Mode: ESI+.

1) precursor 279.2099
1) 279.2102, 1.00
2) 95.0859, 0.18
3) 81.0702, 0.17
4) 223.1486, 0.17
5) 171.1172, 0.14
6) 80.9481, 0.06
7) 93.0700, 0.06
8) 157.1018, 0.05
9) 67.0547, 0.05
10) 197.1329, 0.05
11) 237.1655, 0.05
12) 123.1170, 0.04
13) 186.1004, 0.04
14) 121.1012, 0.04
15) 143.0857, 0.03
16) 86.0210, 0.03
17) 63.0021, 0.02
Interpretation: Ion formula probably C21H27+. Another ion of the same compound would help confirm this. Confidence 0.81. It comes off at 4.0 min.
Annotated peaks: m/z 279.2102 C21H27+ precursor | m/z 223.1486 C17H19+ (loss of C4H8) | m/z 197.1329 C15H17+ (loss of C6H10) | m/z 171.1172 C13H15+ | m/z 157.1018 C12H13+ | m/z 143.0857 C11H11+ | m/z 123.1170 C9H15+ | m/z 121.1012 C9H13+ | m/z 95.0859 C7H11+ | m/z 93.0700 C7H9+ | m/z 81.0702 C6H9+ | m/z 67.0547 C5H7+

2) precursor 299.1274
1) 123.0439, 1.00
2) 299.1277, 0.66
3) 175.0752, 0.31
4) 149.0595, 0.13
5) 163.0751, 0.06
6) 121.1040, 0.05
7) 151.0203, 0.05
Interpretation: Composition C18H19O4+; not identified further. Confidence 1.00. It comes off at 2.5 min.
Annotated peaks: m/z 299.1277 C18H19O4+ precursor | m/z 175.0752 C11H11O2+ | m/z 163.0751 C10H11O2+ | m/z 149.0595 C9H9O2+ | m/z 123.0439 C7H7O2+

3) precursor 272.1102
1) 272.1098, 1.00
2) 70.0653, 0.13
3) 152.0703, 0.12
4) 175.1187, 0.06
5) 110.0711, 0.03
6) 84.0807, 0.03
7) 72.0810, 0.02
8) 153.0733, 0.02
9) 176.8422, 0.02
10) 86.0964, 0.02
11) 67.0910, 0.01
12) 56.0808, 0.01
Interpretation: Composition C10H19NNaO6+; not identified further. Another ion of the same compound would help confirm this. Confidence 0.91. It comes off at 0.4 min.
Annotated peaks: m/z 272.1098 C10H19NNaO6+ precursor | m/z 152.0703 C8H10NO2+ | m/z 86.0964 C5H12N+ | m/z 84.0807 C5H10N+ | m/z 72.0810 C4H10N+ | m/z 70.0653 C4H8N+

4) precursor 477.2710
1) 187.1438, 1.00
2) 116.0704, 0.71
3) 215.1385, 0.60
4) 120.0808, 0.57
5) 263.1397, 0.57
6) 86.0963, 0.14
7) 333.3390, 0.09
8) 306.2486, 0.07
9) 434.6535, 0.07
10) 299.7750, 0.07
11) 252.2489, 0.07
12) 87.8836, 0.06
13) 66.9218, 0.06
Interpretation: Ion C24H37N4O6+, likely [M+H]+ of C24H36N4O6; structure open. Likely class: Polypeptides. Confidence 0.96. It comes off at 3.1 min.
Candidates for C24H36N4O6 [M+H]+, with the chance of each: CCC(C)C(NC(=O)C(N)C(C)O)C(=O)NC(Cc1ccccc1)C(=O)N1CCCC1C(=O)O (in silico), p=19% | CC(C)CC(NC(=O)C(N)C(C)O)C(=O)NC(Cc1ccccc1)C(=O)N1CCCC1C(=O)O (in silico), p=3% | something else, p=78%
Annotated peaks: m/z 263.1397 C14H19N2O3+ | m/z 215.1385 C10H19N2O3+ | m/z 187.1438 C9H19N2O2+ | m/z 120.0808 C8H10N+ | m/z 116.0704 C5H10NO2+ | m/z 86.0963 C5H12N+

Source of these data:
Source: Rattus norvegicus
Instrument: Q Exactive
Method: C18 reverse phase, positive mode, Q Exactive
Setting: site NY
Material: cecum
Extract: 50% MeOH
Study: CMI - SEED - Cecum Metabolomics
